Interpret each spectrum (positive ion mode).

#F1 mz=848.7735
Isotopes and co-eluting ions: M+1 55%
81.0709 93 C6H9+
83.0865 58 C6H11+
95.0865 107 C7H11+
109.1021 71 C8H13+
123.1176 46 C9H15+
239.2379 71
549.4901 171
551.5056 377
575.5057 999
577.5216 231 C37H69O4+
Result: triacylglycerol; TG 50:2; C53H98O6; [M+NH4]+. Elutes at 1011 s. Energy setting: 25.

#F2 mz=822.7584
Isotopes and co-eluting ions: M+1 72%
81.0709 64 C6H9+
83.0864 63 C6H11+
95.0864 85 C7H11+
109.1020 59 C8H13+
239.2378 73
313.2747 60
523.4741 158
549.4897 999
551.5054 511
577.5211 159
Result: Level 3: TG 48:1 | C51H96O6 | [M+NH4]+. Elutes at 1012 s. Energy setting: 25.

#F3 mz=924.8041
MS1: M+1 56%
81.0709 108 C6H9+
83.0865 74 C6H11+
95.0864 139 C7H11+
109.1021 90 C8H13+
121.1020 67
265.2533 74
295.2430 78
577.5214 999
625.5222 173 C41H69O4+
651.5380 240 C43H71O4+
Result: triacylglycerol; TG 56:6; C59H102O6; [M+NH4]+. Elutes at 1009 s. Energy setting: 25.

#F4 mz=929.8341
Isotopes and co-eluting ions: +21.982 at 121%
81.0708 402 C6H9+
95.0864 417 C7H11+
603.5306 322
604.5385 441
605.5444 461 C38H71NO4+•
606.5471 267
628.5406 553
629.5448 999 C40H71NO4+•
630.5502 790 C40H72NO4+
631.5602 420 C40H73NO4+•
Result: Ion formula probably C58H109N2O6+. Another ion of the same compound would help confirm this. Elutes at 1011 s. Energy setting: 25.

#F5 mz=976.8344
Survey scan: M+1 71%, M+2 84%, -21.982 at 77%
81.0708 190 C6H9+
83.0865 122 C6H11+
95.0864 228 C7H11+
109.1020 142 C8H13+
121.1019 130
629.5532 153 C41H73O4+
631.5688 999 C41H75O4+
649.5223 265 C43H69O4+
655.5684 140
677.5536 221 C45H73O4+
Result: Level 3: TG 60:8 | C63H106O6 | [M+NH4]+. Elutes at 1011 s. Energy setting: 25.

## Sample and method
Species: Mus musculus
Acquired on: Thermo Q Exactive Plus Orbitrap
Method: positive mode, reversed phase C18
Treatment: high-fat diet
Material: liver
Genotype: LBP overexpression knock-in (LBP KI/KI)
Time: 16 weeks
Title: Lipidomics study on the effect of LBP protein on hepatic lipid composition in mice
